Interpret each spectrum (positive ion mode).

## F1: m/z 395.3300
mz 157.1015 intens 50 <C12H13+>, mz 159.1185 intens 24,
mz 169.1020 intens 27 <C13H13+>, mz 171.1161 intens 25,
mz 183.1172 intens 43 <C14H15+>, mz 185.1333 intens 30 <C14H17+>,
mz 195.1164 intens 26 <C15H15+>, mz 197.1336 intens 48 <C15H17+>,
mz 199.1482 intens 51 <C15H19+>, mz 209.1335 intens 21 <C16H17+>,
mz 211.1488 intens 100 <C16H19+>, mz 213.1629 intens 40,
mz 223.1492 intens 38 <C17H19+>, mz 225.1648 intens 44 <C17H21+>,
mz 237.1633 intens 26 <C18H21+>, mz 251.1806 intens 68 <C19H23+>,
mz 253.1953 intens 47 <C19H25+>, mz 377.3224 intens 23 <C28H41+>
Call: Composition C28H43O+; not identified further. Class: Steroids and steroid derivatives. Observed at 430 s.
Candidates, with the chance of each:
- Cerevisterol, CC(C)C(C)C=CC(C)C1CCC2C3=CC(O)C4(O)CC(O)CCC4(C)C3CCC21C as [M+H-2H2O]+ (16%)
- ergosta-5,7,22,24(28)-tetraen-3beta-ol, C=C(C=CC(C)C1CCC2C3=CC=C4CC(O)CCC4(C)C3CCC21C)C(C)C as [M+H]+ (14%)
- 2beta,3beta,12alpha-trihydroxyergosta-7,22-diene, CC(C)C(C)C=CC(C)C1CCC2C3=CCC4CC(O)C(O)CC4(C)C3CC(O)C21C as [M+H-2H2O]+ (6%)
- other (64%)

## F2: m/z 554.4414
mz 102.0931 intens 9, mz 123.1177 intens 13 <C9H15+>,
mz 283.2631 intens 44 <C18H35O2+>, mz 284.2644 intens 7,
mz 299.1972 intens 4, mz 340.3208 intens 100 <C21H42NO2+>,
mz 341.3235 intens 21, mz 366.3329 intens 5,
mz 552.6054 intens 5, mz 554.4412 intens 12 <precursor>
Call: Composition C32H60NO6+; not identified further. Observed at 433 s.

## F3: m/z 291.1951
mz 95.0516 intens 13, mz 105.0715 intens 13,
mz 107.0510 intens 33, mz 109.0310 intens 13,
mz 121.0664 intens 13, mz 123.0450 intens 21 <C7H7O2+>,
mz 133.1017 intens 14 <C10H13+>, mz 147.1187 intens 13,
mz 149.0967 intens 14 <C10H13O+>, mz 151.0782 intens 14,
mz 165.0920 intens 26 <C10H13O2+>, mz 175.1127 intens 35 <C12H15O+>,
mz 177.1289 intens 20 <C12H17O+>, mz 193.1229 intens 14 <C12H17O2+>,
mz 245.1905 intens 100 <C17H25O+>, mz 246.1943 intens 22,
mz 273.1820 intens 13, mz 291.1939 intens 14 <precursor>
Call: Composition C18H27O3+; not identified further. Observed at 328 s.

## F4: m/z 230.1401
mz 104.0492 intens 2 <C7H6N+>, mz 105.0444 intens 2 <C6H5N2+>,
mz 105.0704 intens 2 <C8H9+>, mz 107.0620 intens 12,
mz 108.0564 intens 3 <C5H6N3+>, mz 121.0822 intens 3,
mz 124.0884 intens 37 <C6H10N3+>, mz 125.0940 intens 2,
mz 131.0597 intens 2, mz 132.9573 intens 2,
mz 148.0877 intens 19 <C8H10N3+>, mz 149.0853 intens 18,
mz 160.1251 intens 2, mz 172.0874 intens 7 <C10H10N3+>,
mz 189.1132 intens 17 <C10H13N4+>, mz 191.1147 intens 2,
mz 215.1251 intens 2, mz 230.1395 intens 100 <precursor>
Call: Composition C12H16N5+; not identified further. Observed at 739 s.

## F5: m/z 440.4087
mz 102.0927 intens 13 <C5H12NO+>, mz 283.2630 intens 75 <C18H35O2+>,
mz 284.2660 intens 14, mz 300.2896 intens 16 <C18H38NO2+>,
mz 301.2924 intens 4, mz 340.3202 intens 100 <C21H42NO2+>,
mz 341.3229 intens 21, mz 440.4097 intens 29 <precursor>
Call: Likely formula C27H53NO3 ([M+H]+, ion C27H54NO3+). Observed at 402 s.
Candidates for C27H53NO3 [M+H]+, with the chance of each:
- CCCCCCCCCCCCCCCC(=O)OCCN1C(C)(C)CC(O)CC1(C)C (in silico) (20%)
- other (80%)

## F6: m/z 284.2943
mz 95.0886 intens 2, mz 96.0913 intens 1,
mz 97.1015 intens 3 <C7H13+>, mz 98.0995 intens 2,
mz 109.1037 intens 3, mz 111.1151 intens 1,
mz 126.1271 intens 1 <C8H16N+>, mz 134.0999 intens 1,
mz 140.1485 intens 1, mz 168.1784 intens 1,
mz 196.2018 intens 1, mz 224.2394 intens 2 <C15H30N+>,
mz 238.2529 intens 1 <C16H32N+>, mz 252.2691 intens 1 <C17H34N+>,
mz 253.2802 intens 1, mz 266.2848 intens 22 <C18H36N+>,
mz 267.2876 intens 3, mz 284.2947 intens 100 <precursor>
Call: Likely formula C18H37NO ([M+H]+, ion C18H38NO+). Observed at 511 s.
Candidates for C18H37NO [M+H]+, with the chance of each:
- N-octadecylidenehydroxylamine, CCCCCCCCCCCCCCCCCC=NO (32%)
- N-octadecan-2-ylidenehydroxylamine, CCCCCCCCCCCCCCCCC(C)=NO (13%)
- other (55%)

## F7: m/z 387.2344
mz 173.0800 intens 2 <C6H14NaO4+>, mz 187.0588 intens 12 <C6H12NaO5+>,
mz 188.0628 intens 1, mz 329.2309 intens 2 <C16H34NaO5+>,
mz 351.2133 intens 1, mz 369.1601 intens 1,
mz 369.2245 intens 25 <C18H34NaO6+>, mz 370.2279 intens 5,
mz 387.2353 intens 100 <precursor>
Call: Likely formula C18H36O7 ([M+Na]+, ion C18H36NaO7+). Observed at 229 s.
Candidates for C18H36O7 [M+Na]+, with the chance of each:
- [(2R,3R,4R,5S)-2,3,4,5,6-pentahydroxyhexyl] dodecanoate, CCCCCCCCCCCC(=O)OCC(O)C(O)C(O)C(O)CO (30%)
- CCCCCCCCCCCC(=O)OC(CO)C(O)C(O)C(O)CO (17%)
- CCCCCCCCCCCC(=O)OC(C(O)CO)C(O)C(O)CO (8%)
- other (45%)

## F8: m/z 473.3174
mz 134.1000 intens 6, mz 137.1356 intens 6,
mz 189.0238 intens 7, mz 249.0682 intens 35 <C13H14O3P+>,
mz 305.1292 intens 100 <C17H22O3P+>, mz 306.1377 intens 21 <C17H23O3P+•>,
mz 307.1212 intens 6, mz 361.1923 intens 82 <C21H30O3P+>,
mz 362.1988 intens 44, mz 363.1783 intens 6,
mz 381.2971 intens 6, mz 383.1833 intens 6,
mz 417.2652 intens 8, mz 418.2666 intens 12 <C25H39O3P+•>,
mz 428.2957 intens 9, mz 429.3174 intens 6,
mz 431.2583 intens 5, mz 471.3825 intens 6
Call: Likely formula C29H45O3P ([M+H]+, ion C29H46O3P+). Class: Benzene and substituted derivatives. Observed at 508 s.
Candidates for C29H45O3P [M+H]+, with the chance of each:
- CC(C)(C)c1ccc(OP(C)(=O)Oc2ccc(C(C)(C)C)cc2C(C)(C)C)c(C(C)(C)C)c1 (25%)
- bis(2,4-ditert-butylphenyl) methyl phosphite, COP(Oc1ccc(C(C)(C)C)cc1C(C)(C)C)Oc1ccc(C(C)(C)C)cc1C(C)(C)C (14%)
- Cc1cc(C(C)(C)C)c(OP(O)Oc2ccc(C(C)(C)C)cc2C(C)(C)C)c(C(C)(C)C)c1 (11%)
- other (50%)

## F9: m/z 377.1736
mz 97.0989 intens 6, mz 109.1064 intens 9,
mz 120.0845 intens 5 <C5H14NS+>, mz 122.0277 intens 25 <C3H8NO2S+>,
mz 127.1115 intens 13 <C8H15O+>, mz 130.0494 intens 5 <C5H8NO3+>,
mz 142.0325 intens 5 <C6H8NOS+>, mz 159.0849 intens 100 <C8H15OS+>,
mz 160.0872 intens 11, mz 161.0777 intens 4,
mz 178.0502 intens 14 <C9H8NO3+>, mz 188.0374 intens 8,
mz 202.1020 intens 6, mz 213.0621 intens 5,
mz 232.0948 intens 10, mz 234.0442 intens 7 <C8H12NO5S+>,
mz 234.1090 intens 9, mz 248.1223 intens 4
Call: Likely formula C16H28N2O6S ([M+H]+, ion C16H29N2O6S+). Observed at 207 s.
Candidates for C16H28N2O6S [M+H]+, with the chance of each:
- CCCCCC(=O)CCSCC(NC(=O)CCC(N)C(=O)O)C(=O)O (in silico) (19%)
- other (81%)

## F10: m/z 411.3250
mz 145.1003 intens 5, mz 147.0797 intens 3,
mz 173.0973 intens 85 <C12H13O+>, mz 174.1009 intens 12,
mz 175.1122 intens 18 <C12H15O+>, mz 187.1109 intens 4,
mz 189.1258 intens 4, mz 191.1073 intens 100 <C12H15O2+>,
mz 192.1115 intens 11, mz 199.1136 intens 3,
mz 201.1287 intens 4, mz 213.1284 intens 7 <C15H17O+>,
mz 215.1438 intens 8 <C15H19O+>, mz 227.1438 intens 5 <C16H19O+>,
mz 231.1401 intens 4, mz 241.1599 intens 5 <C17H21O+>,
mz 393.3158 intens 10 <C28H41O+>
Call: Composition C28H43O2+; not identified further. Class: Steroids and steroid derivatives. Observed at 465 s.

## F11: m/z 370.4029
mz 170.1907 intens 3, mz 198.2238 intens 4,
mz 212.2382 intens 3, mz 240.2698 intens 5 <C16H34N+>,
mz 268.3020 intens 5 <C18H38N+>, mz 282.3154 intens 100 <C19H40N+>,
mz 283.3208 intens 16, mz 284.3296 intens 8,
mz 300.3260 intens 50 <C19H42NO+>, mz 301.3287 intens 11,
mz 338.3792 intens 5 <C23H48N+>, mz 368.4203 intens 3,
mz 370.4078 intens 8 <precursor>
Call: Composition C24H52NO+; not identified further. Class: Organonitrogen compounds. Observed at 685 s.

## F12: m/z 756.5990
mz 247.2432 intens 4, mz 259.2428 intens 17 <C19H31+>,
mz 260.2451 intens 4, mz 276.2687 intens 100 <C19H34N+>,
mz 277.2714 intens 20, mz 294.2791 intens 11 <C19H36NO+>,
mz 300.2901 intens 18 <C18H38NO2+>, mz 366.3362 intens 4 <C23H44NO2+>,
mz 378.3368 intens 4, mz 396.3470 intens 11 <C24H46NO3+>,
mz 397.3493 intens 4, mz 558.5239 intens 20,
mz 559.5287 intens 8, mz 560.5390 intens 6 <C37H70NO2+>,
mz 576.5352 intens 10 <C37H70NO3+>, mz 577.5367 intens 4,
mz 738.5919 intens 4 <C43H80NO8+>
Call: Likely formula C43H81NO9 ([M+H]+, ion C43H82NO9+). Observed at 554 s.

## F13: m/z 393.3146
mz 157.1004 intens 19, mz 195.1175 intens 46 <C15H15+>,
mz 197.1322 intens 32 <C15H17+>, mz 209.1324 intens 100 <C16H17+>,
mz 210.1382 intens 25, mz 211.1469 intens 33,
mz 213.1286 intens 23 <C15H17O+>, mz 221.1321 intens 57 <C17H17+>,
mz 223.1481 intens 68 <C17H19+>, mz 227.1435 intens 71 <C16H19O+>,
mz 235.1474 intens 31 <C18H19+>, mz 239.1420 intens 26,
mz 241.1583 intens 66 <C17H21O+>, mz 249.1649 intens 67 <C19H21+>,
mz 251.1784 intens 34, mz 267.1741 intens 90 <C19H23O+>,
mz 305.2262 intens 27 <C23H29+>, mz 375.3033 intens 30
Call: Best ion formula, uncertain: C28H41O+. Observed at 456 s.

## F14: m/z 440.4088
mz 102.0933 intens 11, mz 123.1175 intens 4,
mz 283.2623 intens 70 <C18H35O2+>, mz 284.2645 intens 15,
mz 300.2886 intens 16, mz 301.2881 intens 4,
mz 340.3199 intens 100 <C21H42NO2+>, mz 341.3229 intens 22,
mz 440.4089 intens 32 <precursor>
Call: Likely formula C27H53NO3 ([M+H]+, ion C27H54NO3+). Observed at 401 s.
Candidates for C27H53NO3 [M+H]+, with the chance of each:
- CCCCCCCCCCCCCCCC(=O)OCCN1C(C)(C)CC(O)CC1(C)C (in silico) (20%)
- other (80%)

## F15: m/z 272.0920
mz 135.0450 intens 5 <C8H7O2+>, mz 136.0496 intens 6,
mz 137.0598 intens 15 <C8H9O2+>, mz 141.0568 intens 6 <C10H7N+•>,
mz 148.0414 intens 8, mz 151.0392 intens 19 <C8H7O3+>,
mz 164.0459 intens 6, mz 212.0501 intens 6,
mz 212.0734 intens 7, mz 227.0713 intens 15 <C14H11O3+>,
mz 228.0681 intens 5, mz 229.0740 intens 15 <C13H11NO3+•>,
mz 239.0582 intens 13 <C14H9NO3+•>, mz 244.0984 intens 19 <C14H14NO3+>,
mz 254.0804 intens 27 <C15H12NO3+>, mz 255.0846 intens 7,
mz 257.0677 intens 11 <C14H11NO4+•>, mz 272.0920 intens 100 <precursor>
Call: Likely formula C15H13NO4 ([M+H]+, ion C15H14NO4+). Observed at 238 s.

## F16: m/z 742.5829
mz 147.1170 intens 3, mz 247.2416 intens 4,
mz 259.2413 intens 13 <C19H31+>, mz 260.2464 intens 3,
mz 262.2519 intens 4, mz 276.2685 intens 100 <C19H34N+>,
mz 277.2700 intens 19, mz 286.2742 intens 17 <C17H36NO2+>,
mz 287.2758 intens 4, mz 290.2838 intens 5 <C20H36N+>,
mz 294.2789 intens 12 <C19H36NO+>, mz 331.1882 intens 4,
mz 352.3209 intens 4, mz 382.3308 intens 10 <C23H44NO3+>,
mz 544.5078 intens 14, mz 545.5128 intens 5,
mz 546.5195 intens 5, mz 562.5200 intens 7 <C36H68NO3+>
Call: [M+H]+ of HexCer 36:2;O3, C42H79NO9. Observed at 541 s.

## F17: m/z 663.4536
mz 383.1407 intens 9 <C22H24O4P+>, mz 439.2030 intens 37 <C26H32O4P+>,
mz 440.2060 intens 10, mz 495.2654 intens 100 <C30H40O4P+>,
mz 496.2693 intens 32, mz 497.2714 intens 5,
mz 551.3280 intens 57 <C34H48O4P+>, mz 552.3314 intens 20,
mz 553.3374 intens 3, mz 607.3920 intens 24 <C38H56O4P+>,
mz 608.3962 intens 9, mz 663.4542 intens 5 <precursor>
Call: Neutral formula C42H63O4P ([M+H]+); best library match Tris(2,4-di-tert-butylphenyl)phosphate, SMILES CC(C)(C)c1ccc(OP(=O)(Oc2ccc(C(C)(C)C)cc2C(C)(C)C)Oc2ccc(C(C)(C)C)cc2C(C)(C)C)c(C(C)(C)C)c1. Observed at 613 s.

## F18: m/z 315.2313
mz 95.0873 intens 13, mz 105.0705 intens 25 <C8H9+>,
mz 107.0864 intens 37 <C8H11+>, mz 119.0898 intens 18,
mz 121.1009 intens 16 <C9H13+>, mz 131.0857 intens 17 <C10H11+>,
mz 133.1008 intens 12 <C10H13+>, mz 135.0438 intens 10 <C8H7O2+>,
mz 143.0875 intens 22, mz 145.1028 intens 28 <C11H13+>,
mz 147.1173 intens 28 <C11H15+>, mz 149.1325 intens 33 <C11H17+>,
mz 157.1017 intens 13 <C12H13+>, mz 171.1202 intens 15,
mz 173.0941 intens 11, mz 189.0929 intens 15 <C12H13O2+>,
mz 199.1490 intens 17 <C15H19+>, mz 315.2308 intens 100 <precursor>
Call: Composition C21H31O2+; not identified further. Observed at 437 s.

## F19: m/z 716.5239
mz 95.0882 intens 12, mz 109.1015 intens 16 <C8H13+>,
mz 123.1158 intens 4, mz 128.0723 intens 4,
mz 133.0499 intens 6 <C5H9O4+>, mz 137.1328 intens 4 <C10H17+>,
mz 189.1615 intens 5, mz 239.2371 intens 10 <C16H31O+>,
mz 260.1120 intens 17, mz 261.1131 intens 4,
mz 263.2352 intens 11, mz 282.2830 intens 8,
mz 306.2821 intens 12 <C20H36NO+>, mz 313.2706 intens 7,
mz 337.2735 intens 4 <C21H37O3+>, mz 575.5035 intens 100 <C37H67O4+>,
mz 576.5028 intens 36 <C36H66NO4+>, mz 577.5134 intens 15
Call: phosphatidylethanolamine; PE 34:2; C39H74NO8P; [M+H]+. Observed at 486 s.

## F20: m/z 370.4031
mz 184.2068 intens 4 <C12H26N+>, mz 198.2183 intens 3,
mz 268.3011 intens 5 <C18H38N+>, mz 282.3150 intens 100 <C19H40N+>,
mz 283.3195 intens 17, mz 284.3306 intens 14 <C19H42N+>,
mz 300.3252 intens 61 <C19H42NO+>, mz 301.3300 intens 13,
mz 326.3768 intens 3, mz 368.4266 intens 4,
mz 370.4017 intens 10 <precursor>
Call: Composition C24H52NO+; not identified further. Class: Organonitrogen compounds. Observed at 681 s.

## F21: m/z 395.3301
mz 143.0865 intens 28 <C11H11+>, mz 157.1020 intens 57 <C12H13+>,
mz 159.1168 intens 32 <C12H15+>, mz 169.1022 intens 28 <C13H13+>,
mz 171.1173 intens 32 <C13H15+>, mz 183.1156 intens 42,
mz 185.1333 intens 38 <C14H17+>, mz 197.1327 intens 40 <C15H17+>,
mz 199.1490 intens 69 <C15H19+>, mz 209.1328 intens 38 <C16H17+>,
mz 211.1478 intens 100 <C16H19+>, mz 213.1612 intens 48,
mz 223.1477 intens 42 <C17H19+>, mz 225.1630 intens 41 <C17H21+>,
mz 237.1621 intens 33, mz 251.1785 intens 83,
mz 253.1948 intens 64 <C19H25+>, mz 269.1899 intens 34 <C19H25O+>
Call: Composition C28H43O+; not identified further. Class: Steroids and steroid derivatives. Observed at 483 s.
Candidates, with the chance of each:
- Cerevisterol, CC(C)C(C)C=CC(C)C1CCC2C3=CC(O)C4(O)CC(O)CCC4(C)C3CCC21C as [M+H-2H2O]+ (21%)
- ergosta-5,7,22,24(28)-tetraen-3beta-ol, C=C(C=CC(C)C1CCC2C3=CC=C4CC(O)CCC4(C)C3CCC21C)C(C)C as [M+H]+ (14%)
- 2beta,3beta,12alpha-trihydroxyergosta-7,22-diene, CC(C)C(C)C=CC(C)C1CCC2C3=CCC4CC(O)C(O)CC4(C)C3CC(O)C21C as [M+H-2H2O]+ (6%)
- other (59%)

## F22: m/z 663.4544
mz 383.1380 intens 11, mz 439.2029 intens 38 <C26H32O4P+>,
mz 440.2043 intens 10, mz 495.2657 intens 100 <C30H40O4P+>,
mz 496.2682 intens 32, mz 497.2725 intens 7,
mz 551.3283 intens 59 <C34H48O4P+>, mz 552.3292 intens 20,
mz 553.3373 intens 3, mz 607.3894 intens 22 <C38H56O4P+>,
mz 608.3972 intens 13 <C38H57O4P+•>, mz 663.4579 intens 5 <precursor>
Call: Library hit: Tris(2,4-di-tert-butylphenyl)phosphate; C42H63O4P; [M+H]+; c1(C(C)(C)C)ccc(OP(=O)(Oc2ccc(C(C)(C)C)cc2C(C)(C)C)Oc2ccc(C(C)(C)C)cc2C(C)(C)C)c(C(C)(C)C)c1. (Organic acids and derivatives > Organic phosphoric acids and derivatives). Observed at 612 s.

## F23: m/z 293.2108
mz 95.0513 intens 69, mz 105.0721 intens 38,
mz 107.0505 intens 27 <C7H7O+>, mz 107.0882 intens 28,
mz 109.0673 intens 15, mz 131.0862 intens 20 <C10H11+>,
mz 145.0486 intens 15, mz 145.1011 intens 15 <C11H13+>,
mz 149.0966 intens 69 <C10H13O+>, mz 150.1039 intens 17 <C10H14O+•>,
mz 163.1126 intens 100 <C11H15O+>, mz 164.1151 intens 18,
mz 177.1285 intens 14 <C12H17O+>, mz 191.1080 intens 15 <C12H15O2+>,
mz 202.1087 intens 38, mz 209.1185 intens 29 <C12H17O3+>,
mz 223.1342 intens 18 <C13H19O3+>, mz 229.1947 intens 35 <C17H25+>
Call: Composition C18H29O3+; not identified further. Observed at 305 s.

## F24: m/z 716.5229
mz 95.0885 intens 8, mz 97.1040 intens 4,
mz 109.1029 intens 6, mz 121.1018 intens 4 <C9H13+>,
mz 123.1179 intens 5 <C9H15+>, mz 186.1036 intens 4,
mz 230.0935 intens 5 <C10H17NO3P+>, mz 239.2366 intens 15 <C16H31O+>,
mz 259.1720 intens 9 <C17H23O2+>, mz 263.2398 intens 8,
mz 306.2768 intens 7, mz 313.2716 intens 5,
mz 337.2741 intens 4, mz 575.5025 intens 100 <C37H67O4+>,
mz 576.4411 intens 4, mz 576.5038 intens 34,
mz 577.5148 intens 14, mz 599.5108 intens 4
Call: [M+H]+ of PE 34:2, C39H74NO8P (rule-based lipid annotation). Observed at 491 s.

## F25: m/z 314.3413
mz 170.1902 intens 7 <C11H24N+>, mz 184.2054 intens 4 <C12H26N+>,
mz 226.2541 intens 11 <C15H32N+>, mz 240.2732 intens 5,
mz 244.2664 intens 4, mz 254.2843 intens 4 <C17H36N+>,
mz 268.2986 intens 6, mz 269.3030 intens 3,
mz 282.3151 intens 100 <C19H40N+>, mz 283.3181 intens 27,
mz 314.3412 intens 18 <precursor>
Call: Likely formula C20H43NO ([M+H]+, ion C20H44NO+). Observed at 586 s.

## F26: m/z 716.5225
mz 95.0878 intens 8, mz 109.1021 intens 5 <C8H13+>,
mz 121.1037 intens 3, mz 123.1196 intens 5,
mz 137.1326 intens 3, mz 163.1489 intens 5 <C12H19+>,
mz 239.2344 intens 10, mz 259.1701 intens 7 <C17H23O2+>,
mz 263.2371 intens 10 <C18H31O+>, mz 282.2768 intens 5,
mz 306.2770 intens 8, mz 313.2710 intens 7,
mz 337.2766 intens 4, mz 575.5031 intens 100 <C37H67O4+>,
mz 576.5062 intens 47, mz 577.5133 intens 10,
mz 578.5131 intens 3, mz 599.4979 intens 3
Call: phosphatidylethanolamine; PE 34:2; C39H74NO8P; [M+H]+. Observed at 490 s.

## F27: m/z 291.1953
mz 107.0489 intens 25 <C7H7O+>, mz 129.0705 intens 24 <C10H9+>,
mz 131.0894 intens 24, mz 133.0647 intens 22 <C9H9O+>,
mz 135.0851 intens 19, mz 141.0913 intens 26 <C8H13O2+>,
mz 145.1017 intens 35 <C11H13+>, mz 147.1186 intens 19,
mz 149.0974 intens 27 <C10H13O+>, mz 151.1132 intens 96 <C10H15O+>,
mz 171.1150 intens 17, mz 175.1119 intens 35 <C12H15O+>,
mz 177.0916 intens 48 <C11H13O2+>, mz 179.1081 intens 39 <C11H15O2+>,
mz 193.1235 intens 100 <C12H17O2+>, mz 202.1085 intens 16,
mz 245.1919 intens 63 <C17H25O+>, mz 273.1848 intens 17 <C18H25O2+>
Call: Composition C18H27O3+; not identified further. Observed at 330 s.

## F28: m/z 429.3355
mz 107.0862 intens 66 <C8H11+>, mz 109.1013 intens 36 <C8H13+>,
mz 121.1021 intens 36 <C9H13+>, mz 135.1172 intens 38 <C10H15+>,
mz 145.1010 intens 40 <C11H13+>, mz 147.1188 intens 60,
mz 149.1339 intens 36 <C11H17+>, mz 159.1170 intens 41 <C12H15+>,
mz 161.0970 intens 44 <C11H13O+>, mz 161.1332 intens 48 <C12H17+>,
mz 163.1488 intens 46 <C12H19+>, mz 173.0970 intens 92 <C12H13O+>,
mz 175.1117 intens 100 <C12H15O+>, mz 187.1131 intens 63 <C13H15O+>,
mz 191.1070 intens 76 <C12H15O2+>, mz 393.3152 intens 68 <C28H41O+>,
mz 411.3239 intens 71, mz 429.3358 intens 57 <precursor>
Call: Likely formula C28H44O3 ([M+H]+, ion C28H45O3+). Class: Steroids and steroid derivatives. Observed at 487 s.
Candidates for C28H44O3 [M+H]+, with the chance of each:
- Ergosterol peroxide, CC(C)C(C)C=CC(C)C1CCC2C1(C)CCC1C23C=CC2(CC(O)CCC12C)OO3 (30%)
- CC(C)CC=CC(C)C1CCC2C1(C)CCC1C23C=CC2(CC(C)(O)CCC12C)OO3 (9%)
- CC(C)C(C)C=CC(C)C1CCC2(C)C1CCC1C3(C)CCC(O)CC34C=CC12OO4 (4%)
- other (57%)

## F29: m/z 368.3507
mz 101.0638 intens 8, mz 109.1054 intens 3,
mz 147.1228 intens 3, mz 282.3152 intens 100 <C19H40N+>,
mz 283.3145 intens 12, mz 284.2978 intens 6 <C18H38NO+>,
mz 284.3211 intens 4, mz 298.3093 intens 5,
mz 308.3334 intens 10 <C21H42N+>, mz 309.3300 intens 4,
mz 312.3264 intens 9 <C20H42NO+>, mz 324.3193 intens 3,
mz 326.3427 intens 17 <C21H44NO+>, mz 366.3768 intens 7,
mz 368.3529 intens 8 <precursor>
Call: Composition C23H46NO2+; not identified further. Observed at 540 s.

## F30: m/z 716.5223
mz 95.0838 intens 4, mz 109.1037 intens 7,
mz 121.1056 intens 4, mz 123.1186 intens 7,
mz 128.0742 intens 5, mz 133.0513 intens 5,
mz 239.2366 intens 12 <C16H31O+>, mz 260.1130 intens 35,
mz 261.1163 intens 4, mz 263.2373 intens 14 <C18H31O+>,
mz 282.2791 intens 10 <C18H36NO+>, mz 306.2761 intens 8,
mz 337.2761 intens 4 <C21H37O3+>, mz 575.5029 intens 100 <C37H67O4+>,
mz 576.5059 intens 34, mz 577.5131 intens 7,
mz 578.5109 intens 3, mz 621.4857 intens 4 <C34H70O7P+>
Call: [M+H]+ of PE 34:2, C39H74NO8P (rule-based lipid annotation). Sum composition; the individual chains are not resolved. Observed at 485 s.

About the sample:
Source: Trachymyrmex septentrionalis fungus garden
Acquired on: maXis
Extract: dichloromethane:methanol 2:1
Method: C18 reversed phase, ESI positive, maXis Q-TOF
Material: fungus garden
Dataset: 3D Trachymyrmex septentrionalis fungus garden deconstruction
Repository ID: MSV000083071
